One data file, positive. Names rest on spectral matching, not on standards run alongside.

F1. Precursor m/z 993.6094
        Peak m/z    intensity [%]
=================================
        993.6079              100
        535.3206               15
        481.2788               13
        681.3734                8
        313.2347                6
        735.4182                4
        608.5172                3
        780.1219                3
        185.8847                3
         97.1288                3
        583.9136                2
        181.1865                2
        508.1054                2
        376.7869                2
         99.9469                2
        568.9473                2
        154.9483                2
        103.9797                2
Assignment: No confident match or formula. It comes off at 11.5 min.

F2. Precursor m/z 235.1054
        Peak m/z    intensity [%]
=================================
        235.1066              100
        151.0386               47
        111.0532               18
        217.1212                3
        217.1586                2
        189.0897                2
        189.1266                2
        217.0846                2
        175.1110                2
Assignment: Unknown. It comes off at 14.7 min.

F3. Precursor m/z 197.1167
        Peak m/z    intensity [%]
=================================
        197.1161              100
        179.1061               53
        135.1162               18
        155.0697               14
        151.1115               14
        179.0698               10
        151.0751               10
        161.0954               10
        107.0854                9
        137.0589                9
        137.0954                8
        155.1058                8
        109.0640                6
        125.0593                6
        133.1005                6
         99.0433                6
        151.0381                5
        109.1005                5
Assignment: Composition C11H17O3+; not identified further. Estimated probability 1.00. It comes off at 14.9 min.
Fragment ions: 99.0433: C5H7O2+ (loss of C6H10O) | 107.0854: C8H11+ (loss of C3H6O3) | 109.0640: C7H9O+ (loss of C4H8O2) | 109.1005: C8H13+ (loss of C3H4O3) | 125.0593: C7H9O2+ (loss of C4H8O) | 133.1005: C10H13+ (loss of CH2O2 + H2O) | 135.1162: C10H15+ (loss of CH2O3) | 137.0589: C8H9O2+ (loss of C3H8O) | 137.0954: C9H13O+ (loss of C2H4O2) | 151.0751: C9H11O2+ (loss of C2H6O) | 151.1115: C10H15O+ (loss of CH2O2) | 155.0697: C8H11O3+ (loss of C3H6) | 155.1058: C9H15O2+ (loss of C2H2O) | 161.0954: C11H13O+ (loss of 2 H2O) | 179.1061: C11H15O2+ (loss of H2O) | 197.1161: C11H17O3+ precursor

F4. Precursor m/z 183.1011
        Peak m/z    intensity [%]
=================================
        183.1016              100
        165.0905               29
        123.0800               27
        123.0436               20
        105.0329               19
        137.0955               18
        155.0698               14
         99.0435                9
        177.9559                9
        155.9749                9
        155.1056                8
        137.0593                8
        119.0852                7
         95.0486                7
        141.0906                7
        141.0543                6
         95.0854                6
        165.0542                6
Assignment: Composition C10H15O3+; not identified further. Estimated probability 0.99. It comes off at 15.0 min.
Fragment ions: 95.0486: C6H7O+ (loss of C4H8O2) | 95.0854: C7H11+ (loss of C3H4O3) | 99.0435: C5H7O2+ (loss of C5H8O) | 105.0329: C7H5O+ (loss of C3H10O2) | 119.0852: C9H11+ (loss of CH2O2 + H2O) | 123.0436: C7H7O2+ (loss of C3H8O) | 123.0800: C8H11O+ (loss of C2H4O2) | 137.0593: C8H9O2+ (loss of C2H6O) | 137.0955: C9H13O+ (loss of CH2O2) | 141.0543: C7H9O3+ (loss of C3H6) | 141.0906: C8H13O2+ (loss of C2H2O) | 155.0698: C8H11O3+ (loss of C2H4) | 155.1056: C9H15O2+ (loss of CO) | 165.0905: C10H13O2+ (loss of H2O) | 183.1016: C10H15O3+ precursor

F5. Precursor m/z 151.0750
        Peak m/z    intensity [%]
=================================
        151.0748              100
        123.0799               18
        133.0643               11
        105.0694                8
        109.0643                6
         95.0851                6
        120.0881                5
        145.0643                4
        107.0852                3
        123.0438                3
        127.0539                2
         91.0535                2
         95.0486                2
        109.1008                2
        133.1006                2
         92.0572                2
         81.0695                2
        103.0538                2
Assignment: Composition C9H11O2+; not identified further. Estimated probability 1.00. It comes off at 15.0 min.
Fragment ions: 81.0695: C6H9+ (loss of C3H2O2) | 91.0535: C7H7+ (loss of C2H4O2) | 95.0486: C6H7O+ (loss of C3H4O) | 95.0851: C7H11+ (loss of C2O2) | 103.0538: C8H7+ (loss of CH4O2) | 105.0694: C8H9+ (loss of CH2O2) | 107.0852: C8H11+ (loss of CO2) | 109.0643: C7H9O+ (loss of C2H2O) | 123.0438: C7H7O2+ (loss of C2H4) | 123.0799: C8H11O+ (loss of CO) | 133.0643: C9H9O+ (loss of H2O) | 151.0748: C9H11O2+ precursor

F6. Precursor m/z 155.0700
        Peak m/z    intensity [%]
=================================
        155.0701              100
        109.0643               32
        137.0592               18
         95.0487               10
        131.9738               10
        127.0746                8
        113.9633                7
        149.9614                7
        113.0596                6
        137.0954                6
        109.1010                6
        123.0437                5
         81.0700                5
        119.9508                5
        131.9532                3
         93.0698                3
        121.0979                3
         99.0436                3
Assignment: Composition C8H11O3+; not identified further. Estimated probability 1.00. It comes off at 15.1 min.
Fragment ions: 81.0700: C6H9+ (loss of C2H2O3) | 93.0698: C7H9+ (loss of CH2O3) | 95.0487: C6H7O+ (loss of C2H4O2) | 99.0436: C5H7O2+ (loss of C3H4O) | 109.0643: C7H9O+ (loss of CH2O2) | 113.0596: C6H9O2+ (loss of C2H2O) | 123.0437: C7H7O2+ (loss of CH4O) | 127.0746: C7H11O2+ (loss of CO) | 137.0592: C8H9O2+ (loss of H2O) | 155.0701: C8H11O3+ precursor

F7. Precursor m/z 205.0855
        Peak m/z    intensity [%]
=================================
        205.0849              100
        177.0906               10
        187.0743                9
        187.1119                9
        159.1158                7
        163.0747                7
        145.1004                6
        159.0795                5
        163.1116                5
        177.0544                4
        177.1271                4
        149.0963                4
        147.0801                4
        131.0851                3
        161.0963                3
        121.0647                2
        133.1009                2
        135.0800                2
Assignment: Composition C12H13O3+; not identified further. Estimated probability 0.99. It comes off at 15.1 min.
Fragment ions: 121.0647: C8H9O+ (loss of C4H4O2) | 131.0851: C10H11+ (loss of C2H2O3) | 133.1009: C10H13+ (loss of C2O3) | 135.0800: C9H11O+ (loss of C3H2O2) | 147.0801: C10H11O+ (loss of C2H2O2) | 149.0963: C10H13O+ (loss of C2O2) | 159.0795: C11H11O+ (loss of CH2O2) | 161.0963: C11H13O+ (loss of CO2) | 163.0747: C10H11O2+ (loss of C2H2O) | 177.0544: C10H9O3+ (loss of C2H4) | 177.0906: C11H13O2+ (loss of CO) | 187.0743: C12H11O2+ (loss of H2O) | 205.0849: C12H13O3+ precursor

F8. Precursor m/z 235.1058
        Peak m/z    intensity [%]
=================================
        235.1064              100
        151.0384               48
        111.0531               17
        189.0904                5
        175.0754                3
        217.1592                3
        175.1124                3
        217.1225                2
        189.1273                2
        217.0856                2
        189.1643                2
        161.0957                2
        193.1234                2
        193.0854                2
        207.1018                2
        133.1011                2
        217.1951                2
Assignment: Not annotated. It comes off at 15.2 min.

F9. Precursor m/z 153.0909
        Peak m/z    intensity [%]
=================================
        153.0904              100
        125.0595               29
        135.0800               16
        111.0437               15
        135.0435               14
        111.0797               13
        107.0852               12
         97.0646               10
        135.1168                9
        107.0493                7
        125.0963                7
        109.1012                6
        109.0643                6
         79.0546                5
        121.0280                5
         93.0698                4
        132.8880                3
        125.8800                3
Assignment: Composition C9H13O2+; not identified further. Estimated probability 1.00. It comes off at 15.5 min.
Fragment ions: 79.0546: C6H7+ (loss of C3H6O2) | 93.0698: C7H9+ (loss of C2H4O2) | 97.0646: C6H9O+ (loss of C3H4O) | 107.0493: C7H7O+ (loss of C2H6O) | 107.0852: C8H11+ (loss of CH2O2) | 109.0643: C7H9O+ (loss of C2H4O) | 109.1012: C8H13+ (loss of CO2) | 111.0437: C6H7O2+ (loss of C3H6) | 111.0797: C7H11O+ (loss of C2H2O) | 125.0595: C7H9O2+ (loss of C2H4) | 125.0963: C8H13O+ (loss of CO) | 135.0800: C9H11O+ (loss of H2O) | 153.0904: C9H13O2+ precursor

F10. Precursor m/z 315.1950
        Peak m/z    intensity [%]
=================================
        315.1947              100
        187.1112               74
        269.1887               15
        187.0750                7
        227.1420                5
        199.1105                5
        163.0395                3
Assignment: Level 3: C20H26O3 | [M+H]+ | 1,4a-dimethyl-9-oxo-7-propan-2-yl-3,4,10,10a-tetrahydro-2H-phenanthrene-1-carboxylic acid or isomer | CC(C)c1ccc2c(c1)C(=O)CC1C(C)(C(=O)O)CCCC21C. It comes off at 15.6 min.
Fragment ions: 187.1112: C13H15O+ | 199.1105: C14H15O+ | 227.1420: C16H19O+ (loss of C4H8O2) | 269.1887: C19H25O+ (loss of CH2O2) | 315.1947: C20H27O3+ precursor

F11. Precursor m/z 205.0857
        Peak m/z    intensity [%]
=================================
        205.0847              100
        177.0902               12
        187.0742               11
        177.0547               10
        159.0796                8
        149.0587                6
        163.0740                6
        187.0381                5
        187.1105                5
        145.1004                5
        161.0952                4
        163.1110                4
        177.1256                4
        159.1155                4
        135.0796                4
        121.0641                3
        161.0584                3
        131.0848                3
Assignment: Composition C12H13O3+; not identified further. Estimated probability 0.98. It comes off at 15.8 min.
Fragment ions: 121.0641: C8H9O+ (loss of C4H4O2) | 131.0848: C10H11+ (loss of C2H2O3) | 135.0796: C9H11O+ (loss of C3H2O2) | 149.0587: C9H9O2+ (loss of C3H4O) | 159.0796: C11H11O+ (loss of CH2O2) | 161.0584: C10H9O2+ (loss of C2H4O) | 161.0952: C11H13O+ (loss of CO2) | 163.0740: C10H11O2+ (loss of C2H2O) | 177.0547: C10H9O3+ (loss of C2H4) | 177.0902: C11H13O2+ (loss of CO) | 187.0742: C12H11O2+ (loss of H2O) | 205.0847: C12H13O3+ precursor

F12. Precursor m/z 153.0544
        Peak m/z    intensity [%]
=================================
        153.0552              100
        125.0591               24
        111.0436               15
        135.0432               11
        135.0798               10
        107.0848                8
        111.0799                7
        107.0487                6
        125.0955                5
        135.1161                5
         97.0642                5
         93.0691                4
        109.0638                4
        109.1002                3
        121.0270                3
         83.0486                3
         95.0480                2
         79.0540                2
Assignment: Composition C8H9O3+; not identified further. Estimated probability 1.00. It comes off at 15.8 min.
Fragment ions: 79.0540: C6H7+ (loss of C2H2O3) | 83.0486: C5H7O+ (loss of C3H2O2) | 95.0480: C6H7O+ (loss of C2H2O2) | 97.0642: C6H9O+ (loss of C2O2) | 107.0487: C7H7O+ (loss of CH2O2) | 109.0638: C7H9O+ (loss of CO2) | 111.0436: C6H7O2+ (loss of C2H2O) | 121.0270: C7H5O2+ (loss of CH4O) | 125.0591: C7H9O2+ (loss of CO) | 135.0432: C8H7O2+ (loss of H2O) | 153.0552: C8H9O3+ precursor

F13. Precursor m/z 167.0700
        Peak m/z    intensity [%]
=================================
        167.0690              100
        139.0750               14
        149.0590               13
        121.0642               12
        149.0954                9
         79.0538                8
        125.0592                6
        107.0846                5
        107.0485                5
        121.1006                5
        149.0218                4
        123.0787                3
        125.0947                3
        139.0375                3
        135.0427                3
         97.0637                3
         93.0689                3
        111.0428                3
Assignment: Composition C9H11O3+; not identified further. Estimated probability 1.00. It comes off at 15.9 min.
Fragment ions: 79.0538: C6H7+ (loss of C3H4O3) | 93.0689: C7H9+ (loss of C2H2O3) | 97.0637: C6H9O+ (loss of C3H2O2) | 107.0485: C7H7O+ (loss of C2H4O2) | 111.0428: C6H7O2+ (loss of C3H4O) | 121.0642: C8H9O+ (loss of CH2O2) | 125.0592: C7H9O2+ (loss of C2H2O) | 135.0427: C8H7O2+ (loss of CH4O) | 139.0750: C8H11O2+ (loss of CO) | 149.0590: C9H9O2+ (loss of H2O) | 167.0690: C9H11O3+ precursor

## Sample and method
Source given for the study: environmental samples
MS platform: LTQ Orbitrap Elite
Preparation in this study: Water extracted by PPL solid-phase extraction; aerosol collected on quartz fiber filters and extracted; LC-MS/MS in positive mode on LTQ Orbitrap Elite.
Sample: setting: coastal air; latitude and longitude as deposited: 32.58 N, 117.13 W; site: Imperial Beach; method: LC-MS/MS positive mode, LTQ Orbitrap Elite; material: aerosol
Project: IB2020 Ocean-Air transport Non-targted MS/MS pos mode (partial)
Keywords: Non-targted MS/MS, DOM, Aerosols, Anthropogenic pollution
